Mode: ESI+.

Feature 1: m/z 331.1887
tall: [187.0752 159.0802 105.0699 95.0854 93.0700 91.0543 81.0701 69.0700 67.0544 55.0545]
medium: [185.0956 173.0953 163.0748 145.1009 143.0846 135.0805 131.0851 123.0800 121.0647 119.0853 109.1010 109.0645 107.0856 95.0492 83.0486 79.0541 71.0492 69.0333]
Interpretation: Level 3: related to the [M+H]+ ion of 9-hydroxy-1,4a-dimethyl-7-propan-2-yl-2,3,4,9,10,10a-hexahydrophenanthrene-1-carboxylic acid, CC(C)c1ccc2c(c1)C(O)CC1C(C)(C(=O)O)CCCC21C, with +O -H2 (+13.9793 Da). So [M+H]+ of C20H26O4. Probably CH2 oxidized to a carbonyl; the site is not known. Treat the relationship as a lead only. Elutes at 8.8 min.
Fragment ions: 55.0545 = C4H7+; 67.0544 = C5H7+; 69.0333 = C4H5O+; 69.0700 = C5H9+; 79.0541 = C6H7+; 81.0701 = C6H9+; 83.0486 = C5H7O+; 91.0543 = C7H7+; 93.0700 = C7H9+; 95.0492 = C6H7O+; 95.0854 = C7H11+; 105.0699 = C8H9+; 107.0856 = C8H11+; 109.0645 = C7H9O+; 109.1010 = C8H13+; 119.0853 = C9H11+; 121.0647 = C8H9O+; 123.0800 = C8H11O+; 131.0851 = C10H11+; 135.0805 = C9H11O+; 143.0846 = C11H11+; 145.1009 = C11H13+; 159.0802 = C11H11O+; 163.0748 = C10H11O2+; 173.0953 = C12H13O+; 185.0956 = C13H13O+; 187.0752 = C12H11O2+

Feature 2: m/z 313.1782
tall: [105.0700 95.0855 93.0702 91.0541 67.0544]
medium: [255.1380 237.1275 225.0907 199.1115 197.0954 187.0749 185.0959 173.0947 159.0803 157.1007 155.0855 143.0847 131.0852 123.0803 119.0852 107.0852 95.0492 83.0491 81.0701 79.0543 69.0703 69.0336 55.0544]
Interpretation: Ion formula C20H25O3+; adduct and structure open. Elutes at 8.7 min.
Fragment ions: 55.0544 = C4H7+; 67.0544 = C5H7+; 69.0336 = C4H5O+; 69.0703 = C5H9+; 79.0543 = C6H7+; 81.0701 = C6H9+; 83.0491 = C5H7O+; 91.0541 = C7H7+; 93.0702 = C7H9+; 95.0492 = C6H7O+; 95.0855 = C7H11+; 105.0700 = C8H9+; 107.0852 = C8H11+; 119.0852 = C9H11+; 123.0803 = C8H11O+; 131.0852 = C10H11+; 143.0847 = C11H11+; 155.0855 = C12H11+; 157.1007 = C12H13+; 159.0803 = C11H11O+; 185.0959 = C13H13O+; 187.0749 = C12H11O2+; 197.0954 = C14H13O+; 199.1115 = C14H15O+; 225.0907 = C15H13O2+; 237.1275 = C17H17O+; 255.1380 = C17H19O2+

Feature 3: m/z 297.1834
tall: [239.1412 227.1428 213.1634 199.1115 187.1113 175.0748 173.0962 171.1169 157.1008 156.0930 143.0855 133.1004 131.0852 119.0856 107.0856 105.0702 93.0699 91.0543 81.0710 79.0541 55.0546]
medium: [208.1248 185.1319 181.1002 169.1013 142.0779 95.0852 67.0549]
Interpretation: Ion formula C20H25O2+; adduct and structure open. Elutes at 8.9 min.
Fragment ions: 55.0546 = C4H7+; 67.0549 = C5H7+; 79.0541 = C6H7+; 91.0543 = C7H7+; 93.0699 = C7H9+; 95.0852 = C7H11+; 105.0702 = C8H9+; 107.0856 = C8H11+; 119.0856 = C9H11+; 131.0852 = C10H11+; 133.1004 = C10H13+; 142.0779 = C11H10+•; 143.0855 = C11H11+; 156.0930 = C12H12+•; 157.1008 = C12H13+; 169.1013 = C13H13+; 171.1169 = C13H15+; 173.0962 = C12H13O+; 175.0748 = C11H11O2+; 185.1319 = C14H17+; 187.1113 = C13H15O+; 199.1115 = C14H15O+; 208.1248 = C16H16+•; 213.1634 = C16H21+; 227.1428 = C16H19O+

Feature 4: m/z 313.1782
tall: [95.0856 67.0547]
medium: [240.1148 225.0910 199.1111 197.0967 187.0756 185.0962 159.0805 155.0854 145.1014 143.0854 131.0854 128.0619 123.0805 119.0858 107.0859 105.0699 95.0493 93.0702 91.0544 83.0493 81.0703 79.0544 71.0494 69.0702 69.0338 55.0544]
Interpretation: Ion formula C20H25O3+; adduct and structure open. Elutes at 8.7 min.
Fragment ions: 55.0544 = C4H7+; 67.0547 = C5H7+; 69.0338 = C4H5O+; 69.0702 = C5H9+; 71.0494 = C4H7O+; 79.0544 = C6H7+; 81.0703 = C6H9+; 83.0493 = C5H7O+; 91.0544 = C7H7+; 93.0702 = C7H9+; 95.0493 = C6H7O+; 95.0856 = C7H11+; 105.0699 = C8H9+; 107.0859 = C8H11+; 119.0858 = C9H11+; 123.0805 = C8H11O+; 128.0619 = C10H8+•; 131.0854 = C10H11+; 143.0854 = C11H11+; 145.1014 = C11H13+; 155.0854 = C12H11+; 159.0805 = C11H11O+; 185.0962 = C13H13O+; 187.0756 = C12H11O2+; 197.0967 = C14H13O+; 199.1111 = C14H15O+; 225.0910 = C15H13O2+; 240.1148 = C16H16O2+•

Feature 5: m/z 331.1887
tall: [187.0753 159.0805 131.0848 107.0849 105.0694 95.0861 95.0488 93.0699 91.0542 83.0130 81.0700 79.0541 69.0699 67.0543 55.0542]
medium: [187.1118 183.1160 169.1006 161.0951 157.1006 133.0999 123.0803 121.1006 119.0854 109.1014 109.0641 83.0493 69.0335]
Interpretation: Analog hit: 7-ethenyl-1,4a,7-trimethyl-6-oxo-2,3,4,8,8a,9,10,10a-octahydrophenanthrene-1-carboxylic acid | C=CC1(C)CC2CCC3C(C)(C(=O)O)CCCC3(C)C2=CC1=O | [M+H]+ | delta +13.9793 | +O -H2. Formula C20H26O4, [M+H]+. The formula is firmer than the structure. Elutes at 8.8 min.
Fragment ions: 55.0542 = C4H7+; 67.0543 = C5H7+; 69.0335 = C4H5O+; 69.0699 = C5H9+; 79.0541 = C6H7+; 81.0700 = C6H9+; 83.0130 = C4H3O2+; 83.0493 = C5H7O+; 91.0542 = C7H7+; 93.0699 = C7H9+; 95.0488 = C6H7O+; 95.0861 = C7H11+; 105.0694 = C8H9+; 107.0849 = C8H11+; 109.0641 = C7H9O+; 109.1014 = C8H13+; 119.0854 = C9H11+; 123.0803 = C8H11O+; 131.0848 = C10H11+; 157.1006 = C12H13+; 159.0805 = C11H11O+; 169.1006 = C13H13+; 183.1160 = C14H15+; 187.1118 = C13H15O+

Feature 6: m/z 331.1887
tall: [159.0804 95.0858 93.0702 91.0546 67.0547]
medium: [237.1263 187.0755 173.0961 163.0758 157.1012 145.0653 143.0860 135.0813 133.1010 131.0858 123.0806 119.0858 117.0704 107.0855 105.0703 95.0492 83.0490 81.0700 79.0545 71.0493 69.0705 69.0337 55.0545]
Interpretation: Level 3: related to the [M+H]+ ion of 9-hydroxy-1,4a-dimethyl-7-propan-2-yl-2,3,4,9,10,10a-hexahydrophenanthrene-1-carboxylic acid, CC(C)c1ccc2c(c1)C(O)CC1C(C)(C(=O)O)CCCC21C, with +O -H2 (+13.9793 Da). Ion C20H27O4+, neutral C20H26O4. Most simply CH2 oxidized to a carbonyl, position undetermined. The formula is firmer than the structure. Elutes at 8.8 min.
Fragment ions: 55.0545 = C4H7+; 67.0547 = C5H7+; 69.0337 = C4H5O+; 69.0705 = C5H9+; 79.0545 = C6H7+; 81.0700 = C6H9+; 83.0490 = C5H7O+; 91.0546 = C7H7+; 93.0702 = C7H9+; 95.0492 = C6H7O+; 95.0858 = C7H11+; 105.0703 = C8H9+; 107.0855 = C8H11+; 117.0704 = C9H9+; 119.0858 = C9H11+; 123.0806 = C8H11O+; 131.0858 = C10H11+; 133.1010 = C10H13+; 135.0813 = C9H11O+; 143.0860 = C11H11+; 145.0653 = C10H9O+; 157.1012 = C12H13+; 159.0804 = C11H11O+; 163.0758 = C10H11O2+; 173.0961 = C12H13O+; 187.0755 = C12H11O2+

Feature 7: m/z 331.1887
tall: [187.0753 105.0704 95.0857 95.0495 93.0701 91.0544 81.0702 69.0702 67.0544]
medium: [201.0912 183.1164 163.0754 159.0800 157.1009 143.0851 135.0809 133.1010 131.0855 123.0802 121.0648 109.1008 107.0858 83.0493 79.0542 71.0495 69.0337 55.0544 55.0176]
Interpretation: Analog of 7-ethenyl-1,4a,7-trimethyl-6-oxo-2,3,4,8,8a,9,10,10a-octahydrophenanthrene-1-carboxylic acid (C=CC1(C)CC2CCC3C(C)(C(=O)O)CCCC3(C)C2=CC1=O); mass difference +13.9793, +O -H2. Formula C20H26O4, [M+H]+. Treat the relationship as a lead only. Elutes at 8.8 min.
Fragment ions: 55.0176 = C3H3O+; 55.0544 = C4H7+; 67.0544 = C5H7+; 69.0337 = C4H5O+; 69.0702 = C5H9+; 79.0542 = C6H7+; 81.0702 = C6H9+; 83.0493 = C5H7O+; 91.0544 = C7H7+; 93.0701 = C7H9+; 95.0495 = C6H7O+; 95.0857 = C7H11+; 105.0704 = C8H9+; 107.0858 = C8H11+; 109.1008 = C8H13+; 121.0648 = C8H9O+; 123.0802 = C8H11O+; 131.0855 = C10H11+; 133.1010 = C10H13+; 135.0809 = C9H11O+; 143.0851 = C11H11+; 157.1009 = C12H13+; 159.0800 = C11H11O+; 163.0754 = C10H11O2+; 183.1164 = C14H15+

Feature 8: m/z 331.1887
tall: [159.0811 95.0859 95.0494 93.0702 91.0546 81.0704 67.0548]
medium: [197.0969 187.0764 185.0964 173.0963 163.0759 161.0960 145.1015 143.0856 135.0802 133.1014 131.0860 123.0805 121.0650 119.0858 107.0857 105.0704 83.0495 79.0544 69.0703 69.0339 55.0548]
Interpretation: Level 3: related to the [M+H]+ ion of 9-hydroxy-1,4a-dimethyl-7-propan-2-yl-2,3,4,9,10,10a-hexahydrophenanthrene-1-carboxylic acid, CC(C)c1ccc2c(c1)C(O)CC1C(C)(C(=O)O)CCCC21C, with +O -H2 (+13.9793 Da). Formula C20H26O4, [M+H]+. The link is tentative. Elutes at 8.7 min.
Fragment ions: 55.0548 = C4H7+; 67.0548 = C5H7+; 69.0339 = C4H5O+; 69.0703 = C5H9+; 79.0544 = C6H7+; 81.0704 = C6H9+; 83.0495 = C5H7O+; 91.0546 = C7H7+; 93.0702 = C7H9+; 95.0494 = C6H7O+; 95.0859 = C7H11+; 105.0704 = C8H9+; 107.0857 = C8H11+; 119.0858 = C9H11+; 121.0650 = C8H9O+; 123.0805 = C8H11O+; 131.0860 = C10H11+; 133.1014 = C10H13+; 135.0802 = C9H11O+; 143.0856 = C11H11+; 145.1015 = C11H13+; 159.0811 = C11H11O+; 161.0960 = C11H13O+; 163.0759 = C10H11O2+; 173.0963 = C12H13O+; 185.0964 = C13H13O+; 187.0764 = C12H11O2+; 197.0969 = C14H13O+

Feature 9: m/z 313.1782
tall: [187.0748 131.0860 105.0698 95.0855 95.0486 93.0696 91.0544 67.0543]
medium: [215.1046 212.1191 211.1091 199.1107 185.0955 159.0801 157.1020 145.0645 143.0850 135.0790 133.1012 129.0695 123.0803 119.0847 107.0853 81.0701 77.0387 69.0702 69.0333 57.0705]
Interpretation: Ion formula C20H25O3+; adduct and structure open. Elutes at 8.8 min.
Fragment ions: 57.0705 = C4H9+; 67.0543 = C5H7+; 69.0333 = C4H5O+; 69.0702 = C5H9+; 77.0387 = C6H5+; 81.0701 = C6H9+; 91.0544 = C7H7+; 93.0696 = C7H9+; 95.0486 = C6H7O+; 95.0855 = C7H11+; 105.0698 = C8H9+; 107.0853 = C8H11+; 119.0847 = C9H11+; 123.0803 = C8H11O+; 129.0695 = C10H9+; 131.0860 = C10H11+; 133.1012 = C10H13+; 143.0850 = C11H11+; 145.0645 = C10H9O+; 157.1020 = C12H13+; 159.0801 = C11H11O+; 185.0955 = C13H13O+; 187.0748 = C12H11O2+; 212.1191 = C15H16O+•

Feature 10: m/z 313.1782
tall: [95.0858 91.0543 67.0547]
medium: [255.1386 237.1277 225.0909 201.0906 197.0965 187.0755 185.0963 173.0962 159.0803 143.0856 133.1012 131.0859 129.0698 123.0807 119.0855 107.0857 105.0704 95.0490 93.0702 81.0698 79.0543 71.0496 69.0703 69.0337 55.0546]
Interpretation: Ion formula C20H25O3+; adduct and structure open. Elutes at 8.8 min.
Fragment ions: 55.0546 = C4H7+; 67.0547 = C5H7+; 69.0337 = C4H5O+; 69.0703 = C5H9+; 71.0496 = C4H7O+; 79.0543 = C6H7+; 81.0698 = C6H9+; 91.0543 = C7H7+; 93.0702 = C7H9+; 95.0490 = C6H7O+; 95.0858 = C7H11+; 105.0704 = C8H9+; 107.0857 = C8H11+; 119.0855 = C9H11+; 123.0807 = C8H11O+; 129.0698 = C10H9+; 131.0859 = C10H11+; 133.1012 = C10H13+; 143.0856 = C11H11+; 159.0803 = C11H11O+; 173.0962 = C12H13O+; 185.0963 = C13H13O+; 187.0755 = C12H11O2+; 197.0965 = C14H13O+; 201.0906 = C13H13O2+; 225.0909 = C15H13O2+; 237.1277 = C17H17O+; 255.1386 = C17H19O2+

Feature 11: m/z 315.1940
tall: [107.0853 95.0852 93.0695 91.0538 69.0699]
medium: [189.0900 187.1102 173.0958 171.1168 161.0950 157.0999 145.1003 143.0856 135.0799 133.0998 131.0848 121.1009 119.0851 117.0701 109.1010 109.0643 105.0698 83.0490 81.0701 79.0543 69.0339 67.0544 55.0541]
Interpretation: Ion formula C20H27O3+; adduct and structure open. Elutes at 8.7 min.
Fragment ions: 55.0541 = C4H7+; 67.0544 = C5H7+; 69.0339 = C4H5O+; 69.0699 = C5H9+; 79.0543 = C6H7+; 81.0701 = C6H9+; 83.0490 = C5H7O+; 91.0538 = C7H7+; 93.0695 = C7H9+; 95.0852 = C7H11+; 105.0698 = C8H9+; 107.0853 = C8H11+; 109.0643 = C7H9O+; 109.1010 = C8H13+; 117.0701 = C9H9+; 119.0851 = C9H11+; 131.0848 = C10H11+; 135.0799 = C9H11O+; 143.0856 = C11H11+; 145.1003 = C11H13+; 171.1168 = C13H15+; 173.0958 = C12H13O+

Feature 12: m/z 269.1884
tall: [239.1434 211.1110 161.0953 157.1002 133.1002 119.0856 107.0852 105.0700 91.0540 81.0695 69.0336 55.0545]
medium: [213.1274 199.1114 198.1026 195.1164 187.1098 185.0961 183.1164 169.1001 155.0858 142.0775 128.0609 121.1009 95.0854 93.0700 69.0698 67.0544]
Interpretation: Ion formula C19H25O+; adduct and structure open. Elutes at 8.8 min.
Fragment ions: 55.0545 = C4H7+; 67.0544 = C5H7+; 69.0336 = C4H5O+; 69.0698 = C5H9+; 81.0695 = C6H9+; 91.0540 = C7H7+; 93.0700 = C7H9+; 95.0854 = C7H11+; 105.0700 = C8H9+; 107.0852 = C8H11+; 119.0856 = C9H11+; 142.0775 = C11H10+•; 155.0858 = C12H11+; 161.0953 = C11H13O+; 183.1164 = C14H15+; 185.0961 = C13H13O+; 195.1164 = C15H15+; 199.1114 = C14H15O+; 211.1110 = C15H15O+; 213.1274 = C15H17O+; 239.1434 = C17H19O+

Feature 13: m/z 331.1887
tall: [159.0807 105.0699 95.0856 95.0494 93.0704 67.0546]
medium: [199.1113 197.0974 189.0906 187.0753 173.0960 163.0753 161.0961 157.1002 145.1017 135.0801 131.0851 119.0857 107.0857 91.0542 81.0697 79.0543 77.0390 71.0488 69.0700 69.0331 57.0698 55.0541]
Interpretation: C20H27O4+; most likely C20H26O4 as [M+H]+. No structure assigned. Elutes at 8.8 min.
Fragment ions: 55.0541 = C4H7+; 57.0698 = C4H9+; 67.0546 = C5H7+; 69.0331 = C4H5O+; 69.0700 = C5H9+; 71.0488 = C4H7O+; 77.0390 = C6H5+; 79.0543 = C6H7+; 81.0697 = C6H9+; 91.0542 = C7H7+; 93.0704 = C7H9+; 95.0494 = C6H7O+; 95.0856 = C7H11+; 105.0699 = C8H9+; 107.0857 = C8H11+; 119.0857 = C9H11+; 131.0851 = C10H11+; 135.0801 = C9H11O+; 145.1017 = C11H13+; 159.0807 = C11H11O+; 161.0961 = C11H13O+; 163.0753 = C10H11O2+; 173.0960 = C12H13O+; 187.0753 = C12H11O2+; 189.0906 = C12H13O2+; 199.1113 = C14H15O+

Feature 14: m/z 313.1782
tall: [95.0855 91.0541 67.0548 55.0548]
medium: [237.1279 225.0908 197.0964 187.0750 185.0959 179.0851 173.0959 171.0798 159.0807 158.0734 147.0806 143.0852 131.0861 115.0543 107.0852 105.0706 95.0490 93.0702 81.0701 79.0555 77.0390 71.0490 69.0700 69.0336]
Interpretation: Ion formula C20H25O3+; adduct and structure open. Elutes at 8.8 min.
Fragment ions: 55.0548 = C4H7+; 67.0548 = C5H7+; 69.0336 = C4H5O+; 69.0700 = C5H9+; 71.0490 = C4H7O+; 77.0390 = C6H5+; 81.0701 = C6H9+; 91.0541 = C7H7+; 93.0702 = C7H9+; 95.0490 = C6H7O+; 95.0855 = C7H11+; 105.0706 = C8H9+; 107.0852 = C8H11+; 115.0543 = C9H7+; 131.0861 = C10H11+; 143.0852 = C11H11+; 147.0806 = C10H11O+; 158.0734 = C11H10O+•; 159.0807 = C11H11O+; 171.0798 = C12H11O+; 173.0959 = C12H13O+; 179.0851 = C14H11+; 185.0959 = C13H13O+; 187.0750 = C12H11O2+; 197.0964 = C14H13O+; 225.0908 = C15H13O2+; 237.1279 = C17H17O+

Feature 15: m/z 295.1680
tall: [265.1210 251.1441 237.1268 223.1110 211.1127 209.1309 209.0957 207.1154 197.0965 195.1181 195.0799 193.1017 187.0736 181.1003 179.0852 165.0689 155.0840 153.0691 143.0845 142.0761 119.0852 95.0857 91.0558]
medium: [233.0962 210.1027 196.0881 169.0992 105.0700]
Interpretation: Ion formula C20H23O2+; adduct and structure open. Elutes at 8.7 min.
Fragment ions: 95.0857 = C7H11+; 105.0700 = C8H9+; 119.0852 = C9H11+; 153.0691 = C12H9+; 179.0852 = C14H11+; 181.1003 = C14H13+; 193.1017 = C15H13+; 195.0799 = C14H11O+; 196.0881 = C14H12O+•; 197.0965 = C14H13O+; 209.0957 = C15H13O+; 211.1127 = C15H15O+; 223.1110 = C16H15O+; 233.0962 = C17H13O+; 237.1268 = C17H17O+; 251.1441 = C18H19O+

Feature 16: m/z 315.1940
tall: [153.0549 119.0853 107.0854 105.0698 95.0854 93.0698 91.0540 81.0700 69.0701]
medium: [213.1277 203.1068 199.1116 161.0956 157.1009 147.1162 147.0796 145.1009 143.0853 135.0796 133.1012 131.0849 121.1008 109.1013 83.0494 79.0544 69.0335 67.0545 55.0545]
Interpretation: Ion formula C20H27O3+; adduct and structure open. Elutes at 8.8 min.
Fragment ions: 55.0545 = C4H7+; 67.0545 = C5H7+; 69.0335 = C4H5O+; 69.0701 = C5H9+; 79.0544 = C6H7+; 81.0700 = C6H9+; 83.0494 = C5H7O+; 91.0540 = C7H7+; 93.0698 = C7H9+; 95.0854 = C7H11+; 105.0698 = C8H9+; 107.0854 = C8H11+; 109.1013 = C8H13+; 119.0853 = C9H11+; 131.0849 = C10H11+; 133.1012 = C10H13+; 135.0796 = C9H11O+; 143.0853 = C11H11+; 145.1009 = C11H13+; 147.0796 = C10H11O+; 147.1162 = C11H15+; 153.0549 = C8H9O3+; 157.1009 = C12H13+; 161.0956 = C11H13O+; 199.1116 = C14H15O+; 203.1068 = C13H15O2+; 213.1277 = C15H17O+

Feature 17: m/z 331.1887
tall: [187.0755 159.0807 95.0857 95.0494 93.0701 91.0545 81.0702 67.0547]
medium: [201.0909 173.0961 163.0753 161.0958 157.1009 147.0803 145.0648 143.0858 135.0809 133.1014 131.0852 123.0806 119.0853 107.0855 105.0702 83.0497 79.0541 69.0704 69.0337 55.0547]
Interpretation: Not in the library, but it fragments like 9-hydroxy-1,4a-dimethyl-7-propan-2-yl-2,3,4,9,10,10a-hexahydrophenanthrene-1-carboxylic acid (CC(C)c1ccc2c(c1)C(O)CC1C(C)(C(=O)O)CCCC21C) offset by +13.9793 = +O -H2. Likely C20H26O4, observed as [M+H]+. The scaffold is a hypothesis. Elutes at 8.7 min.
Fragment ions: 55.0547 = C4H7+; 67.0547 = C5H7+; 69.0337 = C4H5O+; 69.0704 = C5H9+; 79.0541 = C6H7+; 81.0702 = C6H9+; 83.0497 = C5H7O+; 91.0545 = C7H7+; 93.0701 = C7H9+; 95.0494 = C6H7O+; 95.0857 = C7H11+; 105.0702 = C8H9+; 107.0855 = C8H11+; 119.0853 = C9H11+; 123.0806 = C8H11O+; 131.0852 = C10H11+; 133.1014 = C10H13+; 135.0809 = C9H11O+; 143.0858 = C11H11+; 145.0648 = C10H9O+; 147.0803 = C10H11O+; 157.1009 = C12H13+; 159.0807 = C11H11O+; 161.0958 = C11H13O+; 163.0753 = C10H11O2+; 173.0961 = C12H13O+; 187.0755 = C12H11O2+; 201.0909 = C13H13O2+

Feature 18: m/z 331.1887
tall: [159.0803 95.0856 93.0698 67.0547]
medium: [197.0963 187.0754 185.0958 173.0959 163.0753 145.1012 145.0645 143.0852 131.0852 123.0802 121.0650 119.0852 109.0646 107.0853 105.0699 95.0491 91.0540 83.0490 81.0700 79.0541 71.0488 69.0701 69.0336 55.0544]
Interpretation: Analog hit: 9-hydroxy-1,4a-dimethyl-7-propan-2-yl-2,3,4,9,10,10a-hexahydrophenanthrene-1-carboxylic acid | CC(C)c1ccc2c(c1)C(O)CC1C(C)(C(=O)O)CCCC21C | [M+H]+ | delta +13.9793 | +O -H2. Ion C20H27O4+, neutral C20H26O4. Suggests CH2 oxidized to a carbonyl. The formula is firmer than the structure. Elutes at 8.7 min.
Fragment ions: 55.0544 = C4H7+; 67.0547 = C5H7+; 69.0336 = C4H5O+; 69.0701 = C5H9+; 79.0541 = C6H7+; 81.0700 = C6H9+; 83.0490 = C5H7O+; 91.0540 = C7H7+; 93.0698 = C7H9+; 95.0491 = C6H7O+; 95.0856 = C7H11+; 105.0699 = C8H9+; 107.0853 = C8H11+; 109.0646 = C7H9O+; 119.0852 = C9H11+; 121.0650 = C8H9O+; 123.0802 = C8H11O+; 131.0852 = C10H11+; 143.0852 = C11H11+; 145.0645 = C10H9O+; 145.1012 = C11H13+; 159.0803 = C11H11O+; 163.0753 = C10H11O2+; 173.0959 = C12H13O+; 185.0958 = C13H13O+; 187.0754 = C12H11O2+; 197.0963 = C14H13O+

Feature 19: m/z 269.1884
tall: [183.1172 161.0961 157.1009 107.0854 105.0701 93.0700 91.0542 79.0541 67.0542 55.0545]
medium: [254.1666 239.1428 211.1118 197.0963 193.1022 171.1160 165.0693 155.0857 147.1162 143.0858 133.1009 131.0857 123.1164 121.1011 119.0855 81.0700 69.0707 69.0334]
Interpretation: Ion formula C19H25O+; adduct and structure open. Elutes at 8.8 min.
Fragment ions: 55.0545 = C4H7+; 67.0542 = C5H7+; 69.0334 = C4H5O+; 69.0707 = C5H9+; 79.0541 = C6H7+; 81.0700 = C6H9+; 91.0542 = C7H7+; 93.0700 = C7H9+; 105.0701 = C8H9+; 107.0854 = C8H11+; 119.0855 = C9H11+; 123.1164 = C9H15+; 131.0857 = C10H11+; 133.1009 = C10H13+; 143.0858 = C11H11+; 147.1162 = C11H15+; 155.0857 = C12H11+; 157.1009 = C12H13+; 161.0961 = C11H13O+; 171.1160 = C13H15+; 183.1172 = C14H15+; 197.0963 = C14H13O+; 211.1118 = C15H15O+; 239.1428 = C17H19O+; 254.1666 = C18H22O+•

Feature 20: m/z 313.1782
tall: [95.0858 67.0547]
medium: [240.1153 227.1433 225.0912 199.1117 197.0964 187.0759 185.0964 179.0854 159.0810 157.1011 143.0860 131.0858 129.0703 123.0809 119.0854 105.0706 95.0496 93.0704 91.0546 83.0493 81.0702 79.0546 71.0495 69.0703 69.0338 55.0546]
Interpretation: Ion formula C20H25O3+; adduct and structure open. Elutes at 8.7 min.
Fragment ions: 55.0546 = C4H7+; 67.0547 = C5H7+; 69.0338 = C4H5O+; 69.0703 = C5H9+; 71.0495 = C4H7O+; 79.0546 = C6H7+; 81.0702 = C6H9+; 83.0493 = C5H7O+; 91.0546 = C7H7+; 93.0704 = C7H9+; 95.0496 = C6H7O+; 95.0858 = C7H11+; 105.0706 = C8H9+; 119.0854 = C9H11+; 123.0809 = C8H11O+; 129.0703 = C10H9+; 131.0858 = C10H11+; 143.0860 = C11H11+; 157.1011 = C12H13+; 159.0810 = C11H11O+; 179.0854 = C14H11+; 185.0964 = C13H13O+; 187.0759 = C12H11O2+; 197.0964 = C14H13O+; 199.1117 = C14H15O+; 225.0912 = C15H13O2+; 227.1433 = C16H19O+; 240.1153 = C16H16O2+•

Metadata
Source: Sandwithia guyanensis
Acquired on: 6520 Quadrupole Time-of-Flight LC/MS
Preparation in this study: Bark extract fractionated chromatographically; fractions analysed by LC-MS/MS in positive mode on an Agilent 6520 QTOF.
Fraction: F5
Material: bark
Project: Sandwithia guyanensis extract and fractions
